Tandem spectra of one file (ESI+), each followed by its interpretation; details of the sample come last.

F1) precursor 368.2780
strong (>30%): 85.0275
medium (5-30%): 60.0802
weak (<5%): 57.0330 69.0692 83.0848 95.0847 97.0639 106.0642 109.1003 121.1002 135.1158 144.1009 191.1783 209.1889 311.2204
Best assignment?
Composition C21H38NO4+; not identified further. Likely class: Fatty Acyls. Eluted at 12.4 min.
Peak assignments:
  60.0802: C3H10N+
  85.0275: C4H5O2+
  311.2204: C18H31O4+

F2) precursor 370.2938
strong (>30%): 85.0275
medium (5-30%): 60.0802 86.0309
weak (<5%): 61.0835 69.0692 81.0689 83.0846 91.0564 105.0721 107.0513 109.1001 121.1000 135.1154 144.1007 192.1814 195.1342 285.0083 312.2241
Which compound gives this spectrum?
Composition C21H40NO4+; not identified further. Likely class: Fatty Acyls. Eluted at 12.4 min.
Peak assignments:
  60.0802: C3H10N+
  85.0275: C4H5O2+

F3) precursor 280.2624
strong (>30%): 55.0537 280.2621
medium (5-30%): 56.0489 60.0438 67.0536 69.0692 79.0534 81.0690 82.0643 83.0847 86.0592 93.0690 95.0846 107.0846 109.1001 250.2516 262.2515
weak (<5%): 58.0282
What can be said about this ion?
Composition C18H34NO+; not identified further. Eluted at 12.4 min.
Peak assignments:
  55.0537: C4H7+
  56.0489: C3H6N+
  58.0282: C2H4NO+
  60.0438: C2H6NO+
  67.0536: C5H7+
  69.0692: C5H9+
  79.0534: C6H7+
  81.0690: C6H9+
  82.0643: C5H8N+
  83.0847: C6H11+
  86.0592: C4H8NO+
  93.0690: C7H9+
  95.0846: C7H11+
  107.0846: C8H11+
  109.1001: C8H13+
  250.2516: C17H32N+
  262.2515: C18H32N+
  280.2621: C18H34NO+ (precursor)

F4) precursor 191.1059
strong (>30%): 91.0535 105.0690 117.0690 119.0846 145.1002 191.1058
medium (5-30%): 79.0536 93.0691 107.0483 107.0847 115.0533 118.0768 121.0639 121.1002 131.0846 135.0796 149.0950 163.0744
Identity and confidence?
[M+H]+ of C12H14O2; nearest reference C(=Cc1oc(O)c2c1CCC=C2)CC, or a close isomer. Eluted at 12.4 min.
Peak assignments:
  79.0536: C6H7+
  91.0535: C7H7+
  93.0691: C7H9+
  105.0690: C8H9+
  107.0483: C7H7O+
  107.0847: C8H11+
  115.0533: C9H7+
  117.0690: C9H9+
  119.0846: C9H11+
  121.0639: C8H9O+
  121.1002: C9H13+
  131.0846: C10H11+
  145.1002: C11H13+
  191.1058: C12H15O2+ (precursor)

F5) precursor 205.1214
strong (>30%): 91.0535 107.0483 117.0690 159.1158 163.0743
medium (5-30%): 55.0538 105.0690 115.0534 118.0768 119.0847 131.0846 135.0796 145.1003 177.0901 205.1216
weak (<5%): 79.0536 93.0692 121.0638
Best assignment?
2-Hydroxyibuprofen, CC(C(=O)O)c1ccc(CC(C)(C)O)cc1; C13H18O3, [M+H-H2O]+. No standard was run. Likely class: Phenylpropanoic acids. Eluted at 12.4 min.
Chance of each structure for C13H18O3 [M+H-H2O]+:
  2-Hydroxyibuprofen, CC(C(=O)O)c1ccc(CC(C)(C)O)cc1: 0.93
  none of these: 0.07
Peak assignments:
  55.0538: C4H7+
  79.0536: C6H7+
  91.0535: C7H7+ benzyl/tropylium
  93.0692: C7H9+
  105.0690: C8H9+
  107.0483: C7H7O+
  115.0534: C9H7+
  117.0690: C9H9+
  119.0847: C9H11+
  121.0638: C8H9O+
  131.0846: C10H11+
  135.0796: C9H11O+
  145.1003: C11H13+
  159.1158: C12H15+
  163.0743: C10H11O2+
  177.0901: C11H13O2+
  205.1216: C13H17O2+ (precursor)

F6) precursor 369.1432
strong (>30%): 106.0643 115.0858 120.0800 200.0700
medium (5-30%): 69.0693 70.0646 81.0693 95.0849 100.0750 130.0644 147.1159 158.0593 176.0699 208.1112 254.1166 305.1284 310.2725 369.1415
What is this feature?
C20H21N2O5+; most likely C20H20N2O5 as [M+H]+. No structure assigned. Likely class: Carboxylic acids and derivatives. Eluted at 12.4 min.
Chance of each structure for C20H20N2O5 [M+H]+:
  O=C(O)CC(N=Cc1ccccc1)C(=O)NC(Cc1ccccc1)C(=O)O (in silico): 0.13
  O=C(O)CC1NC(c2ccccc2)N(C(Cc2ccccc2)C(=O)O)C1=O (in silico): 0.05
  none of these: 0.82
Peak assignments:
  69.0693: C5H9+
  70.0646: C4H8N+
  81.0693: C6H9+
  95.0849: C7H11+
  100.0750: C5H10NO+
  106.0643: C7H8N+
  115.0858: C5H11N2O+
  120.0800: C8H10N+
  130.0644: C9H8N+
  147.1159: C11H15+
  158.0593: C10H8NO+
  176.0699: C10H10NO2+
  200.0700: C12H10NO2+
  208.1112: C15H14N+
  254.1166: C16H16NO2+
  369.1415: C20H21N2O5+ (precursor)

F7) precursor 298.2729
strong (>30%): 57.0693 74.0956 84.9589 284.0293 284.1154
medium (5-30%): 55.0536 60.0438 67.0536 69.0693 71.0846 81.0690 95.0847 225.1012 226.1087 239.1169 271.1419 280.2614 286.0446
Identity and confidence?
Composition C18H36NO2+; not identified further. Eluted at 12.4 min.
Peak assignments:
  55.0536: C4H7+
  57.0693: C4H9+
  60.0438: C2H6NO+
  67.0536: C5H7+
  69.0693: C5H9+
  71.0846: C5H11+
  74.0956: C4H12N+
  81.0690: C6H9+
  95.0847: C7H11+
  280.2614: C18H34NO+

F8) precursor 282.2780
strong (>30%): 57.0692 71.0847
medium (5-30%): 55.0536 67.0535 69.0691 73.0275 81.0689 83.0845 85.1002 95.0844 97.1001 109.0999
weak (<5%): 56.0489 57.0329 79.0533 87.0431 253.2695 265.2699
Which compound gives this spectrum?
Composition C18H36NO+; not identified further. Eluted at 12.4 min.
Peak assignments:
  55.0536: C4H7+
  57.0692: C4H9+
  67.0535: C5H7+
  69.0691: C5H9+
  71.0847: C5H11+
  81.0689: C6H9+
  83.0845: C6H11+
  85.1002: C6H13+
  95.0844: C7H11+
  97.1001: C7H13+
  109.0999: C8H13+

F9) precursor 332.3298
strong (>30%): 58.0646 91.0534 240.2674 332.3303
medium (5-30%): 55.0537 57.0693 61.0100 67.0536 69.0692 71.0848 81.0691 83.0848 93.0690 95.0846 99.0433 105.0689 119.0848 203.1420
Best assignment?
Benzyl-dimethyl-tetradecylammonium, CCCCCCCCCCCCCC[N+](C)(C)Cc1ccccc1 or a close isomer (C23H42N, [M]+). Eluted at 12.4 min.
Chance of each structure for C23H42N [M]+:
  Benzyl-dimethyl-tetradecylammonium, CCCCCCCCCCCCCC[N+](C)(C)Cc1ccccc1: 1.00
  none of these: 0.00
Peak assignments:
  55.0537: C4H7+
  57.0693: C4H9+
  58.0646: C3H8N+
  67.0536: C5H7+
  69.0692: C5H9+
  71.0848: C5H11+
  81.0691: C6H9+
  83.0848: C6H11+
  91.0534: C7H7+
  93.0690: C7H9+
  95.0846: C7H11+
  105.0689: C8H9+
  119.0848: C9H11+
  240.2674: C16H34N+
  332.3303: C23H42N+ (precursor)

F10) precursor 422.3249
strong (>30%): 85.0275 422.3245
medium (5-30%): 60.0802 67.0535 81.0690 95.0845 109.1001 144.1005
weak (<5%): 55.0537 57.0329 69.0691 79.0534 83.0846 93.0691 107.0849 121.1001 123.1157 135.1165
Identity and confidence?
Composition C25H44NO4+; not identified further. Eluted at 12.4 min.
Peak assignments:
  60.0802: C3H10N+
  67.0535: C5H7+
  69.0691: C5H9+
  81.0690: C6H9+
  85.0275: C4H5O2+
  95.0845: C7H11+
  109.1001: C8H13+
  144.1005: C7H14NO2+
  422.3245: C25H44NO4+ (precursor)

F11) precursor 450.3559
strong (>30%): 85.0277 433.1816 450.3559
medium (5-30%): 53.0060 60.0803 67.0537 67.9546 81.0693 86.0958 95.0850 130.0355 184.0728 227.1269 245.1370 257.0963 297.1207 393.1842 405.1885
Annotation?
Composition C27H48NO4+; not identified further. Likely class: Fatty Acyls. Eluted at 12.5 min.
Peak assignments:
  60.0803: C3H10N+
  67.0537: C5H7+
  81.0693: C6H9+
  85.0277: C4H5O2+
  86.0958: C5H12N+
  95.0850: C7H11+
  227.1269: C12H19O4+
  450.3559: C27H48NO4+ (precursor)

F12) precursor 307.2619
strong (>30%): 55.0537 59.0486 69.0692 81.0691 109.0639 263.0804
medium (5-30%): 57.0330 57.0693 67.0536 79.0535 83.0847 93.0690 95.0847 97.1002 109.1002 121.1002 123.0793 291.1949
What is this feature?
Composition C20H35O2+; not identified further. Eluted at 12.5 min.
Peak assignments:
  55.0537: C4H7+
  57.0330: C3H5O+
  57.0693: C4H9+
  59.0486: C3H7O+
  67.0536: C5H7+
  69.0692: C5H9+
  79.0535: C6H7+
  81.0691: C6H9+
  83.0847: C6H11+
  93.0690: C7H9+
  95.0847: C7H11+
  97.1002: C7H13+
  109.0639: C7H9O+
  109.1002: C8H13+
  121.1002: C9H13+
  123.0793: C8H11O+

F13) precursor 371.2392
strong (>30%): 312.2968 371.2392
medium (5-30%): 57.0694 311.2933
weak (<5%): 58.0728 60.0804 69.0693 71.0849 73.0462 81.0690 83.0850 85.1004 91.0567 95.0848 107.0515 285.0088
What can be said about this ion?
Unassigned. Eluted at 12.5 min.

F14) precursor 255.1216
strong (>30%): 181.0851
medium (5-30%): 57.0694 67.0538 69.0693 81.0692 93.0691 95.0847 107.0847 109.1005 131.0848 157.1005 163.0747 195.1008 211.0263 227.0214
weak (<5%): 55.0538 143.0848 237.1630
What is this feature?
Composition C13H19O5+; not identified further. Eluted at 12.5 min.
Peak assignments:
  55.0538: C4H7+
  57.0694: C4H9+
  67.0538: C5H7+
  69.0693: C5H9+
  81.0692: C6H9+
  93.0691: C7H9+
  95.0847: C7H11+
  107.0847: C8H11+
  109.1005: C8H13+
  131.0848: C10H11+
  143.0848: C11H11+
  157.1005: C12H13+
  163.0747: C10H11O2+
  181.0851: C10H13O3+
  195.1008: C11H15O3+

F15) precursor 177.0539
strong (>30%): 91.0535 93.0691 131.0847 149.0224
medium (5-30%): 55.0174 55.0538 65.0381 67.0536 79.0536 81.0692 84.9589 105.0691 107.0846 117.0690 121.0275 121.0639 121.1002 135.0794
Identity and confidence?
Composition C10H9O3+; not identified further. Eluted at 12.5 min.
Peak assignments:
  55.0174: C3H3O+
  65.0381: C5H5+
  79.0536: C6H7+
  91.0535: C7H7+
  93.0691: C7H9+
  105.0691: C8H9+
  121.0275: C7H5O2+
  121.0639: C8H9O+
  149.0224: C8H5O3+

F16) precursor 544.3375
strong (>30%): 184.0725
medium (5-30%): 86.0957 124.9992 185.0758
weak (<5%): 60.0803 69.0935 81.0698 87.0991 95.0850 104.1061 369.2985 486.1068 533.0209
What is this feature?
Fragments are those of a lysophosphatidylcholine. Mass fits LPC 20:4, C28H50NO7P, as [M+H]+. The chain is known only by its carbons and double bonds. Eluted at 12.5 min.
Peak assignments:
  86.0957: C5H12N+
  104.1061: C5H14NO+
  124.9992: C2H6O4P+
  184.0725: C5H15NO4P+

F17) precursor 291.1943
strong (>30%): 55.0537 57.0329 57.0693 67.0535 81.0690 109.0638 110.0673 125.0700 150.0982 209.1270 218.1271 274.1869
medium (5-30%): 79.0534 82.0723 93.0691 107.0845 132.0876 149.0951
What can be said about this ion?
Composition C18H27O3+; not identified further. Eluted at 12.5 min.
Peak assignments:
  55.0537: C4H7+
  57.0329: C3H5O+
  57.0693: C4H9+
  67.0535: C5H7+
  79.0534: C6H7+
  81.0690: C6H9+
  93.0691: C7H9+
  107.0845: C8H11+
  109.0638: C7H9O+
  149.0951: C10H13O+

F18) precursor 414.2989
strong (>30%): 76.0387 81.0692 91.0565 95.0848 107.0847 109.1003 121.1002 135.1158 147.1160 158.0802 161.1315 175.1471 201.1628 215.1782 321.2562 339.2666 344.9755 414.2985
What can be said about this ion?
C26H43NO5, seen as [M+H-2H2O]+. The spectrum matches Glycoursodeoxycholic acid, CC(CCC(=O)NCC(=O)O)C1CCC2C3C(O)CC4CC(O)CCC4(C)C3CCC12C (MSI level 2). Stereochemistry is not determined. Belongs to Lipids and lipid-like molecules / Steroids and steroid derivatives. Eluted at 12.6 min.
Peak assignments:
  76.0387: C2H6NO2+
  81.0692: C6H9+
  95.0848: C7H11+
  107.0847: C8H11+
  109.1003: C8H13+
  121.1002: C9H13+
  135.1158: C10H15+
  147.1160: C11H15+
  158.0802: C7H12NO3+ (*C(C)CCC(=O)NCC(=O)O)
  161.1315: C12H17+
  175.1471: C13H19+
  201.1628: C15H21+
  215.1782: C16H23+
  321.2562: C24H33+
  339.2666: C24H35O+
  414.2985: C26H40NO3+ (precursor)

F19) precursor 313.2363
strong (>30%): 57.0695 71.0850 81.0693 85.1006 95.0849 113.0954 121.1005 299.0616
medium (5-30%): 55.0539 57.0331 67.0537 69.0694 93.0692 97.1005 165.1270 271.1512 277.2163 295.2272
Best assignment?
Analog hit: FA 18:1;O2 | [M+H-H2O]+ | delta +15.9949 | +O. Ion formula C18H33O4+. The link is tentative. Eluted at 12.6 min.
Peak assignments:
  55.0539: C4H7+
  57.0695: C4H9+
  67.0537: C5H7+
  69.0694: C5H9+
  71.0850: C5H11+
  81.0693: C6H9+
  85.1006: C6H13+
  93.0692: C7H9+
  95.0849: C7H11+
  97.1005: C7H13+
  113.0954: C7H13O+
  121.1005: C9H13+
  165.1270: C11H17O+

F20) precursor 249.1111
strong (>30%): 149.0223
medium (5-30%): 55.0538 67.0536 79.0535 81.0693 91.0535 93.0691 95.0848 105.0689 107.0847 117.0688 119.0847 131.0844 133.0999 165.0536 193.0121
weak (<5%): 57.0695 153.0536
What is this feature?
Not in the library, but it fragments like Dibutyl phthalate (CCCCOC(=O)c1ccccc1C(=O)OCCCC) offset by -30.0470 = -C2H6. Likely C14H16O4, observed as [M+H]+. The link is tentative. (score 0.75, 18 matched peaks). Eluted at 12.6 min.
Peak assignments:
  55.0538: C4H7+
  67.0536: C5H7+
  79.0535: C6H7+
  81.0693: C6H9+
  91.0535: C7H7+
  93.0691: C7H9+
  95.0848: C7H11+
  105.0689: C8H9+
  107.0847: C8H11+
  119.0847: C9H11+
  131.0844: C10H11+
  133.0999: C10H13+
  149.0223: C8H5O3+

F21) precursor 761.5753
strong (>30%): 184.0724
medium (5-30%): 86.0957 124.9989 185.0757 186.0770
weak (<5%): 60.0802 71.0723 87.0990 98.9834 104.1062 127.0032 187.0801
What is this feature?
No annotation. Eluted at 12.6 min.

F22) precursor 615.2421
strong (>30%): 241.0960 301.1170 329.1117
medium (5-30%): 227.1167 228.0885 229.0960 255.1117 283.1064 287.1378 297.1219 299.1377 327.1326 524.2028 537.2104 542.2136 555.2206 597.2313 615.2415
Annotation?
C33H35N4O8+; most likely C33H34N4O8 as [M+H]+. No structure assigned. Likely class: Tetrapyrroles and derivatives. Eluted at 12.6 min.
Peak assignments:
  227.1167: C14H15N2O+
  229.0960: C13H13N2O2+
  241.0960: C14H13N2O2+
  255.1117: C15H15N2O2+
  283.1064: C16H15N2O3+
  287.1378: C16H19N2O3+
  297.1219: C17H17N2O3+
  299.1377: C17H19N2O3+
  301.1170: C16H17N2O4+
  327.1326: C18H19N2O4+
  329.1117: C17H17N2O5+
  524.2028: C32H30NO6+
  542.2136: C32H32NO7+
  555.2206: C31H31N4O6+
  597.2313: C33H33N4O7+
  615.2415: C33H35N4O8+ (precursor)

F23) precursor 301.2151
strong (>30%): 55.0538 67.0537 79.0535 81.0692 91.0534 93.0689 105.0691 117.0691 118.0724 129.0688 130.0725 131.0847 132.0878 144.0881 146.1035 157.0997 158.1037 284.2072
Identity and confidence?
Composition C20H29O2+; not identified further. Eluted at 12.6 min.
Peak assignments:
  55.0538: C4H7+
  67.0537: C5H7+
  79.0535: C6H7+
  81.0692: C6H9+
  91.0534: C7H7+
  93.0689: C7H9+
  105.0691: C8H9+
  117.0691: C9H9+
  129.0688: C10H9+
  131.0847: C10H11+
  157.0997: C12H13+

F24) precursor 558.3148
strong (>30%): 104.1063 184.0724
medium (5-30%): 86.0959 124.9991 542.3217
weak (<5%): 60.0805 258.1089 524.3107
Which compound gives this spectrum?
Composition C26H50NNaO8P+; not identified further. Likely class: Glycerophospholipids. Another ion of the same compound would help confirm this. Eluted at 12.6 min.
Peak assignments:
  60.0805: C3H10N+
  86.0959: C5H12N+
  104.1063: C5H14NO+

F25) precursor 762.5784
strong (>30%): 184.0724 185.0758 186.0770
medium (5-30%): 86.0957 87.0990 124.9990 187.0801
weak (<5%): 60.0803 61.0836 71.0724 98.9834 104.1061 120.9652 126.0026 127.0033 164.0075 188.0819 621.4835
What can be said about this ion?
No annotation. Eluted at 12.6 min.

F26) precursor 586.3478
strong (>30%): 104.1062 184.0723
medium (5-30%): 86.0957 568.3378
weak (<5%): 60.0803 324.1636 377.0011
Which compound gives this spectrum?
[M+H]+ of PC 22:4, C30H52NO8P. Eluted at 12.7 min.
Peak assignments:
  60.0803: C3H10N+
  86.0957: C5H12N+
  104.1062: C5H14NO+
  184.0723: C5H15NO4P+

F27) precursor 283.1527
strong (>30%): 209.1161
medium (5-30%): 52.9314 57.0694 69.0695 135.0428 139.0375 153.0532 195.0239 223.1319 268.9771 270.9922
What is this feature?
C15H23O5+; most likely C15H22O5 as [M+H]+. No structure assigned. Eluted at 12.7 min.
Chance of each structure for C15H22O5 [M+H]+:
  CCCCCc1cc(C(=O)OC)c(CCC(=O)OC)o1: 0.17
  none of these: 0.83
Peak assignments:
  57.0694: C4H9+
  69.0695: C5H9+
  135.0428: C8H7O2+
  139.0375: C7H7O3+
  153.0532: C8H9O3+
  209.1161: C12H17O3+
  223.1319: C13H19O3+

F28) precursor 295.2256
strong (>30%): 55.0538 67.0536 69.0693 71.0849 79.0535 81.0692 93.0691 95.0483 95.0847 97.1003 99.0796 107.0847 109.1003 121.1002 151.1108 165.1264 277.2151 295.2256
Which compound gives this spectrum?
Composition C18H31O3+; not identified further. Eluted at 12.8 min.
Peak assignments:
  55.0538: C4H7+
  67.0536: C5H7+
  69.0693: C5H9+
  71.0849: C5H11+
  79.0535: C6H7+
  81.0692: C6H9+
  93.0691: C7H9+
  95.0483: C6H7O+
  95.0847: C7H11+
  97.1003: C7H13+
  99.0796: C6H11O+
  107.0847: C8H11+
  109.1003: C8H13+
  121.1002: C9H13+
  151.1108: C10H15O+
  165.1264: C11H17O+
  277.2151: C18H29O2+
  295.2256: C18H31O3+ (precursor)

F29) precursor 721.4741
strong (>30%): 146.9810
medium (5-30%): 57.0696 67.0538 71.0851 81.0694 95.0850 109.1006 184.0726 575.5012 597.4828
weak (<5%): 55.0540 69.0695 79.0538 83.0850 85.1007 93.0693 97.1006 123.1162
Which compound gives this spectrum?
Composition C39H71NaO8P+; not identified further. Another ion of the same compound would help confirm this. Eluted at 12.8 min.
Peak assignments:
  57.0696: C4H9+
  67.0538: C5H7+
  71.0851: C5H11+
  81.0694: C6H9+
  95.0850: C7H11+
  109.1006: C8H13+
  146.9810: C2H5NaO4P+
  597.4828: C37H66NaO4+

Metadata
Organism: Homo sapiens
MS platform: Orbitrap Fusion Lumos
Preparation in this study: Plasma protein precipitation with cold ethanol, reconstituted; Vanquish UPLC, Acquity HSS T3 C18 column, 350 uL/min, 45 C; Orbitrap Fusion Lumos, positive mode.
Run details: group: suite 3 material A; method: C18 HSS T3, positive mode; material: plasma (NIST RM 8231 suite); extract: cold ethanol protein precipitation
Data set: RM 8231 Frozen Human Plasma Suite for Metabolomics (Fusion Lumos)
